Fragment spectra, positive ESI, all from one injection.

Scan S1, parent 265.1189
84.0450/645 [C4H6NO+];
85.0480/36;
91.0548/486 [C7H7+ benzyl/tropylium];
101.0719/44 [C4H9N2O+];
102.0535/32;
120.0795/47;
129.0661/48 [C5H9N2O2+];
130.0496/999 [C5H8NO3+ (*C(CCC(N)=O)C(=O)O)];
131.0539/47;
136.0770/174;
148.0589/28
-> Neutral formula C13H16N2O4 ([M+H]+); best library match Phenylacetylglutamine, SMILES NC(=O)CCC(NC(=O)Cc1ccccc1)C(=O)O. (Organic acids and derivatives / Carboxylic acids and derivatives). It comes off at 2.3 min.

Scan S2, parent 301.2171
91.0545/468 [C7H7+];
93.0696/312 [C7H9+];
102.0937/262;
105.0692/194 [C8H9+];
106.0862/381;
117.0704/977 [C9H9+];
119.0841/331;
128.0622/306 [C10H8+•];
129.0691/496 [C10H9+];
131.0862/805 [C10H11+];
143.0855/999 [C11H11+];
145.1000/311;
147.0813/419 [C10H11O+];
147.1158/197;
157.1005/461 [C12H13+];
169.1036/429;
171.1181/362;
185.1320/205 [C14H17+];
241.1946/256 [C18H25+];
268.2637/209;
284.2945/544;
301.2159/254 [precursor]
-> The ion is C20H29O2+. (p = 0.99). It comes off at 6.4 min.
Structure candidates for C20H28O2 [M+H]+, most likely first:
- CC=CC#CC#CCC=CCCCCCCCCOC(C)=O (in silico) 10%
- none of these 90%

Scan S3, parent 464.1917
86.0977/22;
110.0719/22;
120.0811/59 [C8H10N+];
137.0593/200 [C8H9O2+];
171.0406/22;
203.0701/917 [C12H11O3+];
204.0747/144;
241.1136/23;
245.0849/25;
269.1288/25;
288.1599/999 [C17H22NO3+];
289.1645/291;
290.1694/48;
308.1443/22;
326.1211/34;
366.1231/30;
379.1542/43;
397.1626/24;
407.1333/22;
409.6815/22;
425.1487/35;
464.1979/52
-> Likely formula C23H29NO9 ([M+H]+, ion C23H30NO9+). Likely class: Organooxygen compounds. (p = 0.94). It comes off at 4.6 min.
Structure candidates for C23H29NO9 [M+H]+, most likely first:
- COc1cc(C=CC=CC(=O)N2CCCCC2)ccc1OC1OC(C(=O)O)C(O)C(O)C1O (in silico) 21%
- COc1ccc(C=CC=CC(=O)N2CCCCC2)cc1OC1OC(C(=O)O)C(O)C(O)C1O (in silico) 3%
- none of these 76%

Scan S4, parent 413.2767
70.0656/130 [C4H8N+];
84.0451/15;
84.0803/24;
86.0974/128 [C5H12N+];
87.1010/15;
110.0671/10;
116.0714/14;
120.0808/28;
129.1038/19;
132.0990/15;
136.0771/30;
141.1031/27;
157.1132/12;
157.1341/86 [C8H17N2O+];
159.0932/12;
169.0944/18;
183.1507/21;
185.1295/24;
229.1551/999 [C11H21N2O3+];
230.1569/108;
231.1620/11;
300.1915/46 [C14H26N3O4+]
-> Likely formula C20H36N4O5 ([M+H]+, ion C20H37N4O5+). Likely class: Polypeptides. (p = 0.98). It comes off at 3.7 min.

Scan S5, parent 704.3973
86.0971/122 [C5H12N+];
143.1179/118 [C7H15N2O+];
157.0974/132 [C7H13N2O2+];
157.1341/145 [C8H17N2O+];
171.1134/77 [C8H15N2O2+];
185.0924/180 [C8H13N2O3+];
185.1290/215 [C9H17N2O2+];
187.1077/173 [C8H15N2O3+];
242.1504/369 [C11H20N3O3+];
258.1452/213 [C11H20N3O4+];
263.1390/999 [C14H19N2O3+];
264.1425/184;
311.1729/170 [C16H25NO5+•];
327.2397/181 [C16H31N4O3+];
329.1824/170 [C14H25N4O5+];
350.1717/558;
351.1741/109;
355.2345/64 [C17H31N4O4+];
414.2695/84 [C18H40NO9+];
424.2550/66;
442.2662/222 [C20H36N5O6+];
704.3997/158 [precursor]
-> Likely formula C34H53N7O9 ([M+H]+, ion C34H54N7O9+). Likely class: Polypeptides. (p = 0.95). It comes off at 4.4 min.

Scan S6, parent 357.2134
72.0824/128;
84.0444/60 [C4H6NO+];
84.0808/289 [C5H10N+];
86.0963/25;
118.0863/26;
129.0652/23;
129.1017/278 [C6H13N2O+];
130.0867/619 [C6H12NO2+];
131.0904/60;
138.0912/157 [C8H12NO+];
147.1127/406 [C6H15N2O2+];
148.1154/32;
155.1178/105 [C8H15N2O+];
157.0966/33;
183.1133/999 [C9H15N2O2+];
184.1170/123;
185.1163/25;
211.1095/43;
213.1199/24;
246.1810/73 [C11H24N3O3+];
256.1656/44 [C12H22N3O3+];
357.2136/513 [precursor]
-> Likely formula C16H28N4O5 ([M+H]+, ion C16H29N4O5+). Likely class: Polypeptides. (p = 0.81). It comes off at 0.5 min.
Structure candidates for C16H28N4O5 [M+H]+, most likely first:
- PyroGlu-Val-Lys, CC(C)C(NC(=O)C1CCC(=O)N1)C(=O)NC(CCCCN)C(=O)O 47%
- none of these 53%

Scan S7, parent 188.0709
65.0390/116 [C5H5+];
77.0387/54 [C6H5+];
79.0547/51 [C6H7+];
84.9592/42;
91.0550/999 [C7H7+];
92.0602/50;
105.0697/93 [C8H9+];
117.0564/404 [C8H7N+•];
118.0413/31;
118.0624/81;
119.0496/168 [C8H7O+];
130.0653/201 [C9H8N+];
131.0746/98;
132.0819/164 [C9H10N+];
133.0546/55;
142.0651/70 [C10H8N+];
143.0734/43;
159.0693/66;
160.0761/485 [C10H10NO+];
161.0793/55;
172.9569/73;
188.0683/60
-> The ion is C11H10NO2+. (p = 0.99). It comes off at 4.0 min.

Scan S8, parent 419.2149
74.0584/139;
84.0462/50;
86.0969/312 [C5H12N+];
134.0457/151 [C4H8NO4+];
157.1338/999 [C8H17N2O+];
158.1364/77;
160.0586/65;
171.0817/47;
185.1301/381;
215.1372/68;
217.0810/218;
227.0654/48;
235.0921/450 [C8H15N2O6+];
236.1016/52;
245.0758/288;
286.1733/47;
330.1651/247 [C14H24N3O6+];
401.2025/104 [C17H29N4O7+];
402.2015/45
-> Likely formula C17H30N4O8 ([M+H]+, ion C17H31N4O8+). Likely class: Polypeptides. (p = 0.97). It comes off at 0.8 min.

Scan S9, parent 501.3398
86.0960/219 [C5H12N+];
129.1031/312 [C6H13N2O+];
130.0876/289;
141.0668/100 [C6H9N2O2+];
147.1122/500 [C6H15N2O2+];
169.1347/105 [C9H17N2O+];
196.1446/505 [C10H18N3O+];
197.1288/651 [C10H17N2O2+];
214.1555/999 [C10H20N3O2+];
215.1577/153;
224.1391/537 [C11H18N3O2+];
225.1234/91 [C11H17N2O3+];
242.1511/470;
260.1982/437;
337.2230/119 [C17H29N4O3+];
338.2132/85;
355.2360/119;
373.2809/98 [C18H37N4O4+];
483.3281/314 [C23H43N6O5+];
484.3141/392 [C23H42N5O6+];
485.3112/95;
501.3395/469 [precursor]
-> Likely formula C23H44N6O6 ([M+H]+, ion C23H45N6O6+). Likely class: Polypeptides. (p = 0.99). It comes off at 1.6 min.

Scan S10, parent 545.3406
112.0867/19 [C5H10N3+];
115.0872/25 [C5H11N2O+];
143.1194/75;
158.0934/77 [C6H12N3O2+];
171.1137/113 [C8H15N2O2+];
172.1156/23;
173.1287/220 [C8H17N2O2+];
175.1190/200 [C6H15N4O2+];
201.1233/213 [C9H17N2O3+];
202.1274/33;
228.1343/20 [C10H18N3O3+];
254.1494/26 [C12H20N3O3+];
257.1617/98 [C11H21N4O3+];
272.1609/139 [C12H22N3O4+];
273.1617/36;
274.1877/25 [C11H24N5O3+];
328.1988/117 [C14H26N5O4+];
501.3140/80 [C21H41N8O6+];
502.3158/24;
527.3271/20;
528.3137/20 [C23H42N7O7+];
545.3411/999 [precursor]
-> Likely formula C23H44N8O7 ([M+H]+, ion C23H45N8O7+). Likely class: Carboxylic acids and derivatives. (p = 0.88). It comes off at 0.7 min.

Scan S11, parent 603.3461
84.0810/66 [C5H10N+];
105.0658/69 [C3H9N2O2+];
129.1021/126 [C6H13N2O+];
147.0765/81 [C5H11N2O3+];
188.1033/52 [C7H14N3O3+];
199.0714/46 [C8H11N2O4+];
216.0981/540 [C8H14N3O4+];
217.1006/54;
242.1501/61 [C11H20N3O3+];
248.1244/85 [C9H18N3O5+];
257.1613/103 [C11H21N4O3+];
258.1455/164;
275.1719/122 [C11H23N4O4+];
311.2084/40 [C15H27N4O3+];
329.1824/155;
344.1560/68 [C13H22N5O6+];
345.1439/41;
356.2298/62 [C16H30N5O4+];
362.1664/42;
388.2565/115 [C17H34N5O5+];
586.3231/65;
603.3458/999 [precursor]
-> Likely formula C25H46N8O9 ([M+H]+, ion C25H47N8O9+). Likely class: Polypeptides. (p = 0.95). It comes off at 0.3 min.
Structure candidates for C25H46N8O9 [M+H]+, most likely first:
- CC(C)CC(NC(=O)C(CCC(N)=O)NC(=O)C(N)CO)C(=O)NC(CCC(N)=O)C(=O)NC(CCCCN)C(=O)O (in silico) 10%
- none of these 90%

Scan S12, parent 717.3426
86.0957/151 [C5H12N+];
101.0702/177 [C4H9N2O+];
147.0757/232 [C5H11N2O3+];
173.0925/276 [C7H13N2O3+];
201.0870/999 [C8H13N2O4+];
225.1232/161 [C11H17N2O3+];
241.0807/153 [C8H11N5O4+•];
242.1508/658 [C11H20N3O3+];
258.1096/409;
276.1211/174 [C11H14N7O2+];
314.1707/462 [C14H24N3O5+];
331.1985/200;
353.1811/131;
371.1931/319;
386.1693/275;
387.1592/140;
404.1807/245;
440.1810/108;
442.2289/417;
571.2715/464 [C24H39N6O10+];
628.2982/114 [C29H40N8O8+•];
717.3478/307 [precursor]
-> Likely formula C29H48N8O13 ([M+H]+, ion C29H49N8O13+). (p = 0.92). It comes off at 2.6 min.

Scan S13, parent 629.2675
110.0706/512 [C5H8N3+];
130.0668/155;
159.0900/342;
165.0765/91;
169.0766/91 [C11H9N2+];
251.1319/78;
279.1219/78;
288.1349/164 [C15H18N3O3+];
296.1501/999;
297.1537/170;
306.1235/300 [C18H16N3O2+];
316.1290/278 [C16H18N3O4+];
324.1460/911 [C17H18N5O2+];
325.1509/190;
435.1766/139;
436.1789/64;
453.1902/150;
454.1964/130;
475.1836/81 [C22H27N4O8+];
482.2070/59;
611.2598/162 [C28H35N8O8+];
629.2654/876 [precursor]
-> Likely formula C28H36N8O9 ([M+H]+, ion C28H37N8O9+). Likely class: Polypeptides. (p = 0.95). It comes off at 1.2 min.
Structure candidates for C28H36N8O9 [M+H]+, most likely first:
- CC(NC(=O)C(CO)NC(=O)C(CCC(=O)O)NC(=O)C(Cc1c[nH]c2ccccc12)NC(=O)C(N)Cc1cnc[nH]1)C(=O)O (in silico) 22%
- none of these 78%

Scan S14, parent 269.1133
84.0805/30;
91.0537/61 [C7H7+ benzyl/tropylium];
95.0482/44;
110.0705/52;
119.0494/158 [C8H7O+];
120.0508/42;
121.0633/36;
123.0446/338 [C7H7O2+];
136.0398/22;
136.0756/999 [C8H10NO+ tyrosine immonium];
137.0797/64;
147.0445/180 [C9H7O2+];
158.0912/34;
160.0762/99 [C10H10NO+];
161.0120/27;
165.0544/509 [C9H9O3+ (*C(Cc1ccc(O)cc1)C(=O)O)];
166.0586/63;
175.1175/22;
178.0866/37 [C10H12NO2+];
182.0806/183 [C9H12NO3+ (*NC(Cc1ccc(O)cc1)C(=O)O)];
183.0837/23;
223.1074/46 [C11H15N2O3+]
-> [M+H]+ of Ser-Tyr (C12H16N2O5); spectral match. NC(CO)C(=O)NC(Cc1ccc(O)cc1)C(=O)O. Class: Organic acids and derivatives > Carboxylic acids and derivatives. It comes off at 0.4 min.

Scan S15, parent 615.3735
86.0967/49;
120.0844/41;
129.0913/73 [C7H13O2+];
145.0990/56;
187.1448/36;
199.1503/53;
213.1643/58 [C16H21+];
227.1793/70 [C17H23+];
239.1779/55;
241.1976/57;
253.1994/57;
255.2106/52 [C19H27+];
270.2072/63;
279.2153/39;
323.2728/49 [C24H35+];
349.2866/81;
367.2989/116;
368.3035/55;
385.3106/999 [C26H41O2+];
386.3165/240;
403.3219/194 [C26H43O3+];
404.3218/61
-> Likely formula C32H54O11 ([M+H]+, ion C32H55O11+). Likely class: Steroids and steroid derivatives. (p = 0.91). It comes off at 5.3 min.

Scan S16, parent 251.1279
93.0345/30;
105.0691/27;
121.0284/77 [C7H5O2+];
122.0328/38;
135.0440/281 [C8H7O2+];
136.0502/21;
139.0392/375 [C7H7O3+];
140.0440/45;
145.1032/19;
149.0614/23;
153.0548/566 [C8H9O3+];
154.0598/33;
191.1081/23;
205.1200/33;
209.1174/999 [C12H17O3+];
210.1221/89
-> Likely formula C14H18O4 ([M+H]+, ion C14H19O4+). (p = 0.79). It comes off at 6.0 min.

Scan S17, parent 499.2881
84.0460/150;
84.0823/130;
86.0964/74 [C5H12N+];
101.0706/233 [C4H9N2O+];
129.0677/64;
129.1029/495 [C6H13N2O+];
130.0862/166 [C6H12NO2+];
147.1131/268 [C6H15N2O2+];
197.1288/465 [C10H17N2O2+];
198.1324/73;
225.1238/271 [C11H17N2O3+];
239.1507/79 [C11H19N4O2+];
240.1350/271 [C11H18N3O3+];
241.1192/75;
242.1494/82 [C11H20N3O3+];
257.1603/239 [C11H21N4O3+];
258.1446/526 [C11H20N3O4+];
259.1465/50;
275.1732/65;
353.1819/158 [C16H25N4O5+];
482.2618/71 [C22H36N5O7+];
499.2860/999 [precursor]
-> Likely formula C22H38N6O7 ([M+H]+, ion C22H39N6O7+). Likely class: Polypeptides. (p = 0.94). It comes off at 1.3 min.
Structure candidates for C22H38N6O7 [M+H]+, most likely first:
- CC(C)CC(NC(=O)C1CCC(=O)N1)C(=O)NC(CCC(N)=O)C(=O)NC(CCCCN)C(=O)O (in silico) 9%
- CCC(C)C(NC(=O)C1CCC(=O)N1)C(=O)NC(CCC(N)=O)C(=O)NC(CCCCN)C(=O)O (in silico) 8%
- none of these 83%

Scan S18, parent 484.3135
84.0451/37;
84.0811/190 [C5H10N+];
86.0969/684 [C5H12N+];
87.0995/43;
110.0721/34;
120.0807/34;
129.1027/436 [C6H13N2O+];
130.0862/569 [C6H12NO2+];
131.0878/45;
141.0667/45 [C6H9N2O2+];
147.1126/938 [C6H15N2O2+];
148.1163/66;
175.1212/40;
197.1297/417;
198.1326/47;
225.1237/77 [C11H17N2O3+];
242.1860/65 [C12H24N3O2+];
260.1964/311 [C12H26N3O3+];
261.2018/35;
338.2067/34;
379.1998/50;
484.3136/999 [precursor]
-> Likely formula C23H41N5O6 ([M+H]+, ion C23H42N5O6+). Likely class: Polypeptides. (p = 0.95). It comes off at 3.6 min.
Structure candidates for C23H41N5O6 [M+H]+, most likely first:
- CCC(C)C(NC(=O)C1CCC(=O)N1)C(=O)NC(CC(C)C)C(=O)NC(CCCCN)C(=O)O (in silico) 5%
- CC(C)CC(NC(=O)C(CC(C)C)NC(=O)C1CCC(=O)N1)C(=O)NC(CCCCN)C(=O)O (in silico) 5%
- none of these 90%

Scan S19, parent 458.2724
84.0442/53 [C4H6NO+];
110.0725/130;
112.0517/137;
138.0672/88 [C6H8N3O+];
155.0818/63 [C7H11N2O2+];
161.0915/65 [C6H13N2O3+];
175.1204/123;
185.0914/97 [C8H13N2O3+];
199.0735/65 [C9H7N6+];
209.1041/119 [C9H13N4O2+];
215.1405/617;
216.1437/83;
217.0825/124;
227.1137/999 [C9H15N4O3+];
228.1187/57;
244.1405/279 [C9H18N5O3+];
253.0906/66;
262.1479/76;
354.2109/93 [C11H28N7O6+];
359.2054/236;
360.2072/68;
458.2717/891 [precursor]
-> Likely formula C19H35N7O6 ([M+H]+, ion C19H36N7O6+). Likely class: Polypeptides. (p = 0.93). It comes off at 0.4 min.
Structure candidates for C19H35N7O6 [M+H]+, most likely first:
- CC(C)C(NC(=O)C1CCCN1C(=O)C(CCCNC(=N)N)NC(=O)C(N)CO)C(=O)O (in silico) 20%
- none of these 80%

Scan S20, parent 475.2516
84.0442/140 [C4H6NO+];
86.0966/451 [C5H12N+];
130.0504/656 [C5H8NO3+];
147.0763/999 [C5H11N2O3+];
170.0450/271 [C7H8NO4+];
171.0767/113 [C7H11N2O3+];
183.1134/313 [C9H15N2O2+];
188.1042/120;
200.1400/136 [C9H18N3O2+];
211.1072/206 [C10H15N2O3+];
213.0874/153 [C9H13N2O4+];
216.0981/172 [C8H14N3O4+];
228.1343/421 [C10H18N3O3+];
230.1134/247 [C9H16N3O4+];
231.0986/140;
248.1241/840 [C9H18N3O5+];
249.1255/120;
258.1081/97 [C10H16N3O5+];
299.1339/146;
328.1167/100;
344.1560/269 [C13H22N5O6+];
345.1429/221
-> Likely formula C19H34N6O8 ([M+H]+, ion C19H35N6O8+). Likely class: Polypeptides. (p = 0.98). It comes off at 0.4 min.
Structure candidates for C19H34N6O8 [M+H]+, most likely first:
- CCC(C)C(N)C(=O)NC(CC(N)=O)C(=O)NC(C(=O)NC(CCC(N)=O)C(=O)O)C(C)O (in silico) 8%
- CC(C)CC(N)C(=O)NC(CC(N)=O)C(=O)NC(C(=O)NC(CCC(N)=O)C(=O)O)C(C)O (in silico) 5%
- none of these 87%

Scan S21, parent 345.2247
70.0668/41;
72.0817/190 [C4H10N+];
110.0721/140 [C5H8N3+];
112.0882/133;
115.0830/47;
116.0705/154 [C5H10NO2+];
127.0731/47;
130.0980/71 [C5H12N3O+];
142.0994/150;
143.1184/746 [C7H15N2O+];
144.1223/63;
158.0928/506 [C6H12N3O2+];
171.1118/133;
172.1162/48;
173.1284/47 [C8H17N2O2+];
175.1188/999 [C6H15N4O2+];
176.1246/79;
257.1620/238;
274.1872/55 [C11H24N5O3+];
310.1859/123;
328.1979/97 [C14H26N5O4+];
345.2256/513 [precursor]
-> Likely formula C14H28N6O4 ([M+H]+, ion C14H29N6O4+). Likely class: Polypeptides. (p = 0.99). It comes off at 0.7 min.
Structure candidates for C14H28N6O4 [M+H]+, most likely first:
- alanylvalylarginine, CC(N)C(=O)NC(C(=O)NC(CCCN=C(N)N)C(=O)O)C(C)C 45%
- none of these 55%

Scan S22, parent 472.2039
72.0814/123 [C4H10N+];
84.0455/105;
118.0868/221 [C5H12NO2+];
127.0499/620 [C5H7N2O2+];
145.0607/252 [C5H9N2O3+];
152.0712/113 [C8H10NO2+];
155.0817/608 [C7H11N2O2+];
173.0561/348 [C6H9N2O4+];
183.0768/999 [C8H11N2O3+];
187.1094/165;
198.0796/153 [C12H10N2O+•];
212.1026/131 [C9H14N3O3+];
233.1142/209 [C9H17N2O5+];
240.0991/109;
268.1432/111;
309.1175/545 [C12H21O9+];
310.1231/112;
355.1256/299 [C14H19N4O7+];
356.1275/113;
399.2354/101;
408.1874/117 [C18H26N5O6+];
470.2701/133
-> The ion is C19H30N5O9+. (p = 0.93). It comes off at 2.6 min.
Structure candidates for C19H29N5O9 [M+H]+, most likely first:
- CC(NC(=O)C1CCC(=O)N1)C(=O)NCC(=O)NC(CC(=O)O)C(=O)NC(C(=O)O)C(C)C (in silico) 12%
- none of these 88%

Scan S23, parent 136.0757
65.0381/47 [C5H5+];
77.0391/98 [C6H5+];
91.0547/999 [C7H7+];
92.0587/125;
94.0396/33;
101.0393/29;
107.0495/542 [C7H7O+];
108.0531/37;
117.0578/82;
118.0644/79 [C8H8N+];
119.0489/69 [C8H7O+]
-> The ion is C8H10NO+. May be an in-source fragment. (p = 1.00). It comes off at 0.4 min.

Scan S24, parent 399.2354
70.0652/76 [C4H8N+];
84.0440/67 [C4H6NO+];
86.0968/237 [C5H12N+];
112.0877/81 [C5H10N3+];
115.0866/39 [C5H11N2O+];
116.0711/206 [C5H10NO2+];
129.0656/230 [C5H9N2O2+];
130.0980/41 [C5H12N3O+];
133.0974/28;
156.1111/32;
158.0927/547 [C6H12N3O2+];
159.0951/33;
169.1328/36;
175.1191/307 [C6H15N4O2+];
197.1289/828 [C10H17N2O2+];
198.1323/109;
225.1217/37;
271.1763/70 [C12H23N4O3+];
311.2083/58 [C15H27N4O3+];
357.2144/44 [C16H29N4O5+];
382.2088/67 [C17H28N5O5+];
399.2343/999 [precursor]
-> Likely formula C17H30N6O5 ([M+H]+, ion C17H31N6O5+). Likely class: Polypeptides. (p = 0.98). It comes off at 1.2 min.
Structure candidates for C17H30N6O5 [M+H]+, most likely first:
- CC(C)CC(NC(=O)C1CCC(=O)N1)C(=O)NC(CCCN=C(N)N)C(=O)O 45%
- Pyroglutamylisoleucylarginine, CCC(C)C(NC(=O)C1CCC(=O)N1)C(=O)NC(CCCN=C(N)N)C(=O)O 12%
- none of these 43%

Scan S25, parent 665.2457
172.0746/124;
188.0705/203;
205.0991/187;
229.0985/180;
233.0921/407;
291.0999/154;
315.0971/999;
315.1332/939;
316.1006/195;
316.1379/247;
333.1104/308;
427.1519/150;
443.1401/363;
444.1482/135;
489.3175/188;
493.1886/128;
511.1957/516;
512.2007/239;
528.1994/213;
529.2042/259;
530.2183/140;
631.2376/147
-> No annotation. It comes off at 5.4 min.

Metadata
Source: Homo sapiens
MS platform: maXis
Material: blood plasma
Mdd onset: After HIV
Clinical group: HIV+, Lifetime MDD
Study: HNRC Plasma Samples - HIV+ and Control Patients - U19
